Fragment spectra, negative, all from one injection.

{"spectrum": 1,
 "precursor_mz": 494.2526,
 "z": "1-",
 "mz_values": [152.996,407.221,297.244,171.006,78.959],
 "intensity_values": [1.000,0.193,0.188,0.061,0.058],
 "label": ["C3H6O5P-","C19H36O7P-","C18H33O3-","C3H8O6P-","O3P-"]}
ID: Composition C22H41NO9P-; not identified further. Likely class: Glycerophospholipids. It comes off at 1.6 min. Energy setting: 30.

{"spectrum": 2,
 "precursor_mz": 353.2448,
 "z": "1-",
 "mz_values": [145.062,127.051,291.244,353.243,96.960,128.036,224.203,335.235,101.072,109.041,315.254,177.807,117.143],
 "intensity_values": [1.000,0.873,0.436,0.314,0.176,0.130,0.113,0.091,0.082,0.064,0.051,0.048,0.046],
 "label": ["C5H9N2O3-","C5H7N2O2-","C18H31N2O-","precursor","","C5H6NO3-","C14H26NO-","C19H31N2O3-","C4H9N2O-","C5H5N2O-","","",""]}
ID: Composition C19H33N2O4-; not identified further. Likely class: Carboxylic acids and derivatives. Possibly formed in the source. It comes off at 1.6 min. Energy setting: 30.

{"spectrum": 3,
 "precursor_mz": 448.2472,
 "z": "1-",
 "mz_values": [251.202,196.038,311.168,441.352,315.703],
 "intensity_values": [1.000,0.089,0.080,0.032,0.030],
 "label": ["C16H27O2-","C5H11NO5P-","","",""]}
ID: LPE 16:2, C21H40NO7P, [M-H]-; lysophosphatidylethanolamine by its class-specific fragments. Double-bond position and branching are not determined. It comes off at 1.7 min. Energy setting: 30.

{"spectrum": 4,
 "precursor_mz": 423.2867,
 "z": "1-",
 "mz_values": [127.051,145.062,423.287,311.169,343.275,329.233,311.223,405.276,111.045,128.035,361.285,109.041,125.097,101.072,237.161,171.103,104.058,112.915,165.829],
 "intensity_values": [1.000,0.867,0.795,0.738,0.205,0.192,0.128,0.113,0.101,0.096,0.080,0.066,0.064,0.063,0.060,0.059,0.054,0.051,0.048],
 "label": ["C5H7N2O2-","C5H9N2O3-","precursor","","C22H35N2O-","C18H33O5-","C18H31O4-","C23H37N2O4-","C6H7O2-","C5H6NO3-","C22H37N2O2-","C5H5N2O-","C8H13O-","C4H9N2O-","C13H21N2O2-","C9H15O3-","","",""]}
ID: C23H39N2O5-; most likely C23H40N2O5 as [M-H]-. No structure assigned. Likely class: Carboxylic acids and derivatives. It comes off at 1.7 min. Energy setting: 30.

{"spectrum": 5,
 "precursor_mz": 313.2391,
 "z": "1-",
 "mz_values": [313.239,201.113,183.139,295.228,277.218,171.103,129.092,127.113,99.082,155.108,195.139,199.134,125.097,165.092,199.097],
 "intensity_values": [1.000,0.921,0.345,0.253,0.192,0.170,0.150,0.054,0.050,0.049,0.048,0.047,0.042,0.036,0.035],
 "label": ["precursor","C10H17O4-","C11H19O2-","C18H31O3-","C18H29O2-","C9H15O3-","C7H13O2-","C8H15O-","C6H11O-","C9H15O2-","C12H19O2-","C11H19O3-","C8H13O-","",""]}
ID: Composition C18H33O4-; not identified further. Likely class: Fatty Acyls. Possibly formed in the source. It comes off at 1.7 min. Energy setting: 30.

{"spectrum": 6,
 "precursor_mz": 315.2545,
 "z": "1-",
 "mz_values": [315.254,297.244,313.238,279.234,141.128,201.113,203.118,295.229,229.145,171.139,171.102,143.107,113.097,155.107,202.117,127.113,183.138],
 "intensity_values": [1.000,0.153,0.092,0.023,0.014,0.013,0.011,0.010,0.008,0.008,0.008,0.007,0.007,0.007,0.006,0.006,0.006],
 "label": ["precursor","C18H33O3-","","C18H31O2-","C9H17O-","C10H17O4-","","","","C10H19O2-","C9H15O3-","","","C9H15O2-","","C8H15O-",""]}
ID: Tentative: 9,10-Dihydroxystearic acid (C18H36O4, [M-H]-), CCCCCCCCC(O)C(O)CCCCCCCC(=O)O, or a close isomer. Chain isomers are possible. Belongs to Lipids and lipid-like molecules > Fatty Acyls. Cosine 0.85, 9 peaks. It comes off at 1.7 min. Energy setting: 30.

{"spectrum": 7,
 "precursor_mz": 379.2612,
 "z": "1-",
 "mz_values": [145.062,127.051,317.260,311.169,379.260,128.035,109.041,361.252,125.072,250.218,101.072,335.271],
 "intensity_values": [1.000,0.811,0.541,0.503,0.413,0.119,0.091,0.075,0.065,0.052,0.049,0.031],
 "label": ["C5H9N2O3-","C5H7N2O2-","C20H33N2O-","","precursor","C5H6NO3-","C5H5N2O-","C21H33N2O3-","C6H9N2O-","C16H28NO-","C4H9N2O-",""]}
ID: Tentative composition C21H35N2O4-. It comes off at 1.7 min. Energy setting: 30.

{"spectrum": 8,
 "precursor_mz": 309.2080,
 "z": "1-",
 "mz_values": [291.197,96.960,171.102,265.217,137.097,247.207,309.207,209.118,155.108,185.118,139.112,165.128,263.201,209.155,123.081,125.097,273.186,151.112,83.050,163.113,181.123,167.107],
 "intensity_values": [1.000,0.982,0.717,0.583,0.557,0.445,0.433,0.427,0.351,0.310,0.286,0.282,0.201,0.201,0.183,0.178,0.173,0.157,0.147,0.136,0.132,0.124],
 "label": ["C18H27O3-","","C9H15O3-","C17H29O2-","C9H13O-","C17H27O-","precursor","C12H17O3-","C9H15O2-","C10H17O3-","C9H15O-","C11H17O-","C17H27O2-","C13H21O2-","C8H11O-","C8H13O-","C18H25O2-","C10H15O-","C5H7O-","C11H15O-","C11H17O2-","C10H15O2-"]}
ID: Composition C18H29O4-; not identified further. It comes off at 1.7 min. Energy setting: 30.

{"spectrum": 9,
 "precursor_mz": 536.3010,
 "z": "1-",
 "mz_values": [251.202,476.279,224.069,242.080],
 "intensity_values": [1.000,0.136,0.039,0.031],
 "label": ["C16H27O2-","C23H43NO7P-","",""]}
ID: LPC 16:2, C24H46NO7P, [M+HCOO]-; lysophosphatidylcholine by its class-specific fragments. It comes off at 1.7 min. Energy setting: 30.

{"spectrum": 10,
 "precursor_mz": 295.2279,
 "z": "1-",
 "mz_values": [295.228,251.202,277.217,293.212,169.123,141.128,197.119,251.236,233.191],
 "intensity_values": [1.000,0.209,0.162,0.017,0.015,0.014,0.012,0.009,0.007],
 "label": ["precursor","C16H27O2-","C18H29O2-","","C10H17O2-","C9H17O-","C11H17O3-","",""]}
ID: Composition C18H31O3-; not identified further. Likely class: Fatty Acyls. It comes off at 1.7 min. Energy setting: 30.

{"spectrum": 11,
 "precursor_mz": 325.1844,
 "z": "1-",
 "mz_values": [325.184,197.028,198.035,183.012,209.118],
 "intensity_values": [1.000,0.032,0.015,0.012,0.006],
 "label": ["precursor","C9H9O3S-","C9H10O3S-•","C8H7O3S-","C12H17O3-"]}
ID: C18H29O3S-; most likely C18H30O3S as [M-H]-. No structure assigned. Likely class: Benzene and substituted derivatives. It comes off at 1.7 min. Energy setting: 30.
Candidates for C18H30O3S [M-H]-, with the chance of each: 4-dodecan-3-ylbenzenesulfonic acid, CCCCCCCCCC(CC)c1ccc(S(=O)(=O)O)cc1, p=0.14; Dodecylbenzenesulfonic acid, CCCCCCCCCCCCc1ccc(S(=O)(=O)O)cc1, p=0.05; something else, p=0.81

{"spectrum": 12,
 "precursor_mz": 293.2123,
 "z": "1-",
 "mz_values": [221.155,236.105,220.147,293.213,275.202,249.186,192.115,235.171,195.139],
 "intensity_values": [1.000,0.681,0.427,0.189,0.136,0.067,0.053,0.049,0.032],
 "label": ["C14H21O2-","","C14H20O2-•","precursor","C18H27O2-","C16H25O2-","","C15H23O2-",""]}
ID: C18H29O3-; most likely C18H30O3 as [M-H]-. No structure assigned. It comes off at 1.7 min. Energy setting: 30.

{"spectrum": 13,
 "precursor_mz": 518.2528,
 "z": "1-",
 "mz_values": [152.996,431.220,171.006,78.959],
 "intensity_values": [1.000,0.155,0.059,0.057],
 "label": ["C3H6O5P-","C21H36O7P-","C3H8O6P-","O3P-"]}
ID: Lipid LPS 18:3 (C24H42NO9P, [M-H]-); chains and positions are not fixed. It comes off at 1.7 min. Energy setting: 30.

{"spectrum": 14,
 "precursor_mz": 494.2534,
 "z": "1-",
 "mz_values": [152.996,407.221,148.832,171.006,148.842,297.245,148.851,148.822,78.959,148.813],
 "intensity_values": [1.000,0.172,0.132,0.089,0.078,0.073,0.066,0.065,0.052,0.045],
 "label": ["C3H6O5P-","C19H36O7P-","","C3H8O6P-","","C18H33O3-","","","O3P-",""]}
ID: Composition C22H41NO9P-; not identified further. Likely class: Glycerophospholipids. It comes off at 1.8 min. Energy setting: 30.

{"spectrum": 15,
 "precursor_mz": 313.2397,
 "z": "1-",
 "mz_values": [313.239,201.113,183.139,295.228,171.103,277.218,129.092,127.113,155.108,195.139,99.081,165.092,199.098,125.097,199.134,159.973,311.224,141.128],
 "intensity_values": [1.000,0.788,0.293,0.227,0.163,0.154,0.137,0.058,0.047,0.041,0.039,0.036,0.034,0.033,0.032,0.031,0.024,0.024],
 "label": ["precursor","C10H17O4-","C11H19O2-","C18H31O3-","C9H15O3-","C18H29O2-","C7H13O2-","C8H15O-","C9H15O2-","C12H19O2-","C6H11O-","C10H13O2-","C10H15O4-","C8H13O-","C11H19O3-","","",""]}
ID: Composition C18H33O4-; not identified further. Likely class: Fatty Acyls. It comes off at 1.8 min. Energy setting: 30.

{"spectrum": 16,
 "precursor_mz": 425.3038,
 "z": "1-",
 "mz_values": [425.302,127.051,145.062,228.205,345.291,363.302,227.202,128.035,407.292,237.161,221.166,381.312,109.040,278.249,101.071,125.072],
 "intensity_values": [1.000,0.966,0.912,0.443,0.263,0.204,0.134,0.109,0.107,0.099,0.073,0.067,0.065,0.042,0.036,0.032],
 "label": ["precursor","C5H7N2O2-","C5H9N2O3-","","C22H37N2O-","C22H39N2O2-","C14H27O2-","C5H6NO3-","C23H39N2O4-","C13H21N2O2-","C13H21N2O-","C22H41N2O3-","C5H5N2O-","C18H32NO-","",""]}
ID: C23H41N2O5-; most likely C23H42N2O5 as [M-H]-. No structure assigned. Likely class: Carboxylic acids and derivatives. It comes off at 1.8 min. Energy setting: 30.
Candidates for C23H42N2O5 [M-H]-, with the chance of each: CCCCCCCCC1OC1CCCCCCCC(=O)NC(CCC(N)=O)C(=O)O (in silico), p=0.06; something else, p=0.94

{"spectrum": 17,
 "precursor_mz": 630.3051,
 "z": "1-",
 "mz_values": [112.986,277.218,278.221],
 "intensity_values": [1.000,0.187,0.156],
 "label": ["C2H2NaO4-","C18H29O2-",""]}
ID: Composition C28H50NNaO11P-; not identified further. This ion alone may not settle the call. It comes off at 1.8 min. Energy setting: 30.

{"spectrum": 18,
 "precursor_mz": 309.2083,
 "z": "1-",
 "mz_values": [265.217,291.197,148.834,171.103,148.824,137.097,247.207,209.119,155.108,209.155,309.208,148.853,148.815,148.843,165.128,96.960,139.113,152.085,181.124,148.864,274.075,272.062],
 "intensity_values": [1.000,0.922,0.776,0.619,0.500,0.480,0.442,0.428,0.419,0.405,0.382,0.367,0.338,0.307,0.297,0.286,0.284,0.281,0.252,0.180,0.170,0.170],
 "label": ["C17H29O2-","C18H27O3-","","C9H15O3-","","C9H13O-","C17H27O-","C12H17O3-","C9H15O2-","C13H21O2-","precursor","","","","C11H17O-","","C9H15O-","C9H12O2-•","C11H17O2-","","",""]}
ID: Composition C18H29O4-; not identified further. It comes off at 1.8 min. Energy setting: 30.

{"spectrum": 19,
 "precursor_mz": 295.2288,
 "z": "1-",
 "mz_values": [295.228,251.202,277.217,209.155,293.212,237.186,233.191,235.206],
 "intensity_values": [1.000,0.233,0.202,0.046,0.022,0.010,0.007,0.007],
 "label": ["precursor","C16H27O2-","C18H29O2-","C13H21O2-","","C15H25O2-","",""]}
ID: Composition C18H31O3-; not identified further. Likely class: Fatty Acyls. It comes off at 1.8 min. Energy setting: 30.

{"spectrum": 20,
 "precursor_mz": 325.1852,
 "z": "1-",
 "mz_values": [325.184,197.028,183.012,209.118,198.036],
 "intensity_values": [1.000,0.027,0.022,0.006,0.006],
 "label": ["precursor","C9H9O3S-","C8H7O3S-","C12H17O3-","C9H10O3S-•"]}
ID: C18H29O3S-; most likely C18H30O3S as [M-H]-. No structure assigned. Likely class: Benzene and substituted derivatives. It comes off at 1.8 min. Energy setting: 30.
Candidates for C18H30O3S [M-H]-, with the chance of each: Dodecylbenzenesulfonic acid, CCCCCCCCCCCCc1ccc(S(=O)(=O)O)cc1, p=0.30; 4-dodecan-3-ylbenzenesulfonic acid, CCCCCCCCCC(CC)c1ccc(S(=O)(=O)O)cc1, p=0.03; something else, p=0.67

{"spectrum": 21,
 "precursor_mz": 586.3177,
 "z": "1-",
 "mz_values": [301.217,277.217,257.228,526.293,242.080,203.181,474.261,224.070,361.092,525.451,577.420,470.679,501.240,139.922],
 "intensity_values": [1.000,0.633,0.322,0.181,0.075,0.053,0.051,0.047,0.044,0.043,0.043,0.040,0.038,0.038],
 "label": ["C20H29O2-","C18H29O2-","C19H29-","C27H45NO7P-","C7H17NO6P-","C15H23-","C23H41NO7P-","C7H15NO5P-","","","","","",""]}
ID: Lipid: LPC 20:5 (C28H48NO7P, [M+HCOO]-). It comes off at 1.8 min. Energy setting: 30.

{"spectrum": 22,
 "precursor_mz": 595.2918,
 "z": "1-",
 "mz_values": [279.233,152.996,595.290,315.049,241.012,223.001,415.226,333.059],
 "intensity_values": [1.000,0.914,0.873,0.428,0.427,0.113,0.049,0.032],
 "label": ["C18H31O2-","C3H6O5P-","precursor","","C6H10O8P-","C6H8O7P-","C21H36O6P-",""]}
ID: Lipid: LPI 18:2 (C27H49O12P, [M-H]-). It comes off at 1.8 min. Energy setting: 30.

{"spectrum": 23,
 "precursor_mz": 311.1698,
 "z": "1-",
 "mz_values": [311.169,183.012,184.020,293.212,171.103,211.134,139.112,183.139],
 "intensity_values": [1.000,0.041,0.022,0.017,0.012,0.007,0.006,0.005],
 "label": ["precursor","C8H7O3S-","C8H8O3S-•","","C9H15O3-","C12H19O3-","C9H15O-","C11H19O2-"]}
ID: C17H27O3S-; most likely C17H28O3S as [M-H]-. No structure assigned. Likely class: Benzene and substituted derivatives. It comes off at 1.9 min. Energy setting: 30.
Candidates for C17H28O3S [M-H]-, with the chance of each: 4-undecan-2-ylbenzenesulfonic acid, CCCCCCCCCC(C)c1ccc(S(=O)(=O)O)cc1, p=0.08; 4-undecan-3-ylbenzenesulfonic acid, CCCCCCCCC(CC)c1ccc(S(=O)(=O)O)cc1, p=0.06; something else, p=0.86

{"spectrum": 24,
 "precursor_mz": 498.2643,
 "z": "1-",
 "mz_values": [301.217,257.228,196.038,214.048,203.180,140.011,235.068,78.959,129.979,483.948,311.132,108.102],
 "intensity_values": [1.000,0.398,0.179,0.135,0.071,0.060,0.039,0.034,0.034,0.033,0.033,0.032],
 "label": ["C20H29O2-","C19H29-","C5H11NO5P-","C5H13NO6P-","C15H23-","C2H7NO4P-","","","","","",""]}
ID: lysophosphatidylethanolamine; LPE 20:5; C25H42NO7P; [M-H]-. It comes off at 1.9 min. Energy setting: 30.

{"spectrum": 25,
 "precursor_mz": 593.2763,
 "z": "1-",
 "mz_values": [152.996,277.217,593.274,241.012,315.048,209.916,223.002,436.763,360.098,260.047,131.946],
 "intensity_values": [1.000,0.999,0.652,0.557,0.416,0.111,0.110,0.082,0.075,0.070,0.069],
 "label": ["C3H6O5P-","C18H29O2-","precursor","C6H10O8P-","C9H16O10P-","","","","","",""]}
ID: lysophosphatidylinositol; LPI 18:3; C27H47O12P; [M-H]-. It comes off at 1.9 min. Energy setting: 30.

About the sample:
Source: Helicoverpa armigera
Mass spectrometer: Thermo Fusion Tribrid Orbitrap
Preparation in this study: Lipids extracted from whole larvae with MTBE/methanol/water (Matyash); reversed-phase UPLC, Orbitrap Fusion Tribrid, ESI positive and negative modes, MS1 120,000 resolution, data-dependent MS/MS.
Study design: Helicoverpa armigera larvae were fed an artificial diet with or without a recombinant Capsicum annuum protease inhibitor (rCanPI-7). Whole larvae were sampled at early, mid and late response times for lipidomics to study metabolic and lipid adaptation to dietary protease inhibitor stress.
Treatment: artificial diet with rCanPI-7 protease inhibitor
Time: late response (48 h)
Medium: artificial diet
Material: whole larvae
Method: negative mode
Data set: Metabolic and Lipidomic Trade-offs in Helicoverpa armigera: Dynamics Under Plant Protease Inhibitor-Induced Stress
